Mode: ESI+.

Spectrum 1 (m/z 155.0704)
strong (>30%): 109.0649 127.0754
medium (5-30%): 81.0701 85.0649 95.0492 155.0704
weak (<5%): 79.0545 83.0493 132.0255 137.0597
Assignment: Composition C8H11O3+; not identified further. (p = 1.00). Retention 3.1 min.
Peak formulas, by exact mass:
- m/z 155.0704 precursor
- m/z 127.0754 C7H11O2+
- m/z 109.0649 C7H9O+
- m/z 95.0492 C6H7O+
- m/z 85.0649 C5H9O+
- m/z 83.0493 C5H7O+
- m/z 81.0701 C6H9+
- m/z 79.0545 C6H7+

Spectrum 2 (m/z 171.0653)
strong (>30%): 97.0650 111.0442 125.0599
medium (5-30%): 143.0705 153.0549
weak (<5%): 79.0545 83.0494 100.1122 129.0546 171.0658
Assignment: Likely formula C8H10O4 ([M+H]+, ion C8H11O4+). (p = 0.87). Retention 3.1 min.
Peak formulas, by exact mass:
- m/z 171.0658 precursor
- m/z 153.0549 C8H9O3+
- m/z 143.0705 C7H11O3+
- m/z 125.0599 C7H9O2+
- m/z 111.0442 C6H7O2+
- m/z 97.0650 C6H9O+
- m/z 83.0494 C5H7O+

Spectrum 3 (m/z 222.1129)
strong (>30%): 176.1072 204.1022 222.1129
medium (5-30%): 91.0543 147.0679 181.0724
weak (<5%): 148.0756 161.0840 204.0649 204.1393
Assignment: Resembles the [M+H]+ spectrum of 5-Methylmellein (Cc1ccc(O)c2c1CC(C)OC2=O, m/z 193.0859); the precursor differs by +CH3N. Ion C12H16NO3+, neutral C12H15NO3. Treat the relationship as a lead only. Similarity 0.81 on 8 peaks. Retention 3.2 min.
Peak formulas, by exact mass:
- m/z 222.1129 precursor
- m/z 204.1022 C12H14NO2+
- m/z 176.1072 C11H14NO+
- m/z 91.0543 C7H7+

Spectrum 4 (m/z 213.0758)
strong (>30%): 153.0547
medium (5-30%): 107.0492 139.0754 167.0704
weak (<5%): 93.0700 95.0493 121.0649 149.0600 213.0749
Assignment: Composition C10H13O5+; not identified further. (p = 1.00). Retention 3.2 min.
Peak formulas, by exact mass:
- m/z 213.0749 precursor
- m/z 167.0704 C9H11O3+
- m/z 153.0547 C8H9O3+
- m/z 139.0754 C8H11O2+
- m/z 107.0492 C7H7O+

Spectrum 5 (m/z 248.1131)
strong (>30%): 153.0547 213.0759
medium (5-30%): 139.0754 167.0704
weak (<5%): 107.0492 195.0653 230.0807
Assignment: Likely formula C10H14O6 ([M+NH4]+, ion C10H18NO6+). (p = 0.96). Retention 3.2 min.
Peak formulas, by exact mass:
- m/z 213.0759 C10H13O5+
- m/z 167.0704 C9H11O3+
- m/z 153.0547 C8H9O3+
- m/z 139.0754 C8H11O2+
- m/z 107.0492 C7H7O+

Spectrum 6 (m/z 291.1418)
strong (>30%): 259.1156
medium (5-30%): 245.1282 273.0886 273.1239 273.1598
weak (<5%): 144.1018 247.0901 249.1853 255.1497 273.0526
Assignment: No annotation. Retention 3.3 min.

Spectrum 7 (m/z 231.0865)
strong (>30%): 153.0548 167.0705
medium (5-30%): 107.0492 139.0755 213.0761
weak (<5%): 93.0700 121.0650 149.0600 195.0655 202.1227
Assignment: Likely formula C10H14O6 ([M+H]+, ion C10H15O6+). (p = 0.91). Retention 3.3 min.
Structure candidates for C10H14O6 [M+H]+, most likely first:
- 3,4-bis(carboxymethyl)cyclopentane-1-carboxylic acid, O=C(O)CC1CC(C(=O)O)CC1CC(=O)O (0.05)
- C=C(C(=O)O)C(CCCCC(=O)O)C(=O)O (in silico) (0.05)
- 3,3-bis(carboxymethyl)cyclopentane-1-carboxylic acid, O=C(O)CC1(CC(=O)O)CCC(C(=O)O)C1 (0.03)
- not listed (0.87)
Peak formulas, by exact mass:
- m/z 213.0761 C10H13O5+
- m/z 167.0705 C9H11O3+
- m/z 153.0548 C8H9O3+
- m/z 139.0755 C8H11O2+
- m/z 107.0492 C7H7O+

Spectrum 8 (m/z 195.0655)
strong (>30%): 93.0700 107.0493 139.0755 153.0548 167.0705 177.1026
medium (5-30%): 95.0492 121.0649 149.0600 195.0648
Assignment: Composition C10H11O4+; not identified further. (p = 1.00). Retention 3.3 min.
Peak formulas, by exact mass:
- m/z 195.0648 precursor
- m/z 167.0705 C9H11O3+
- m/z 153.0548 C8H9O3+
- m/z 149.0600 C9H9O2+
- m/z 139.0755 C8H11O2+
- m/z 121.0649 C8H9O+
- m/z 107.0493 C7H7O+
- m/z 95.0492 C6H7O+
- m/z 93.0700 C7H9+

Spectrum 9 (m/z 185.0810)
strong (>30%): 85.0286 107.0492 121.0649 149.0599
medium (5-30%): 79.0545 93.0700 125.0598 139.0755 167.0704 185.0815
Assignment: Composition C9H13O4+; not identified further. (p = 1.00). Retention 3.4 min.
Peak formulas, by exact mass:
- m/z 185.0815 precursor
- m/z 167.0704 C9H11O3+
- m/z 149.0599 C9H9O2+
- m/z 139.0755 C8H11O2+
- m/z 125.0598 C7H9O2+
- m/z 121.0649 C8H9O+
- m/z 107.0492 C7H7O+
- m/z 93.0700 C7H9+
- m/z 85.0286 C4H5O2+
- m/z 79.0545 C6H7+

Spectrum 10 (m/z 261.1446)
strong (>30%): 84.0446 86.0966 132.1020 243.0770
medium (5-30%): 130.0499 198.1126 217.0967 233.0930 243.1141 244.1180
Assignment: Likely formula C11H20N2O5 ([M+H]+, ion C11H21N2O5+). (p = 0.96). Retention 3.4 min.
Structure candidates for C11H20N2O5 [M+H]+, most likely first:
- gamma-Glutamylleucine, CC(C)CC(NC(=O)CCC(N)C(=O)O)C(=O)O (0.30)
- gamma-Glu-Ile, CCC(C)C(NC(=O)CCC(N)C(=O)O)C(=O)O (0.11)
- not listed (0.59)
Peak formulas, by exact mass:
- m/z 244.1180 C11H18NO5+
- m/z 198.1126 C10H16NO3+
- m/z 132.1020 C6H14NO2+
- m/z 130.0499 C5H8NO3+
- m/z 86.0966 C5H12N+
- m/z 84.0446 C4H6NO+

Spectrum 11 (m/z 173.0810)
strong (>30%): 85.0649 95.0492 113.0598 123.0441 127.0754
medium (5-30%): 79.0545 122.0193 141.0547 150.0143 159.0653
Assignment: Composition C8H13O4+; not identified further. (p = 1.00). Retention 3.4 min.
Peak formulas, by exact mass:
- m/z 159.0653 C7H11O4+
- m/z 141.0547 C7H9O3+
- m/z 127.0754 C7H11O2+
- m/z 123.0441 C7H7O2+
- m/z 113.0598 C6H9O2+
- m/z 95.0492 C6H7O+
- m/z 85.0649 C5H9O+
- m/z 79.0545 C6H7+

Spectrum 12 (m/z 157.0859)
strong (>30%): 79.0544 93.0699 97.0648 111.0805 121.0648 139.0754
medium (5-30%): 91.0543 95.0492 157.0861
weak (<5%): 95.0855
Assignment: Composition C8H13O3+; not identified further. (p = 1.00). Retention 3.5 min.
Peak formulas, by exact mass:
- m/z 157.0861 precursor
- m/z 139.0754 C8H11O2+
- m/z 121.0648 C8H9O+
- m/z 111.0805 C7H11O+
- m/z 97.0648 C6H9O+
- m/z 95.0855 C7H11+
- m/z 95.0492 C6H7O+
- m/z 93.0699 C7H9+
- m/z 91.0543 C7H7+
- m/z 79.0544 C6H7+

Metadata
Source given for the study: environmental samples
Mass spectrometer: Q Exactive
Extract: solid phase extraction (PPL), methanol
Material: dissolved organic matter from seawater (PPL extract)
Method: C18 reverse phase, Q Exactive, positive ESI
Dataset: Lab ETNP 2017 and 2018
Tags: DOM, marine metabolomes
Accession: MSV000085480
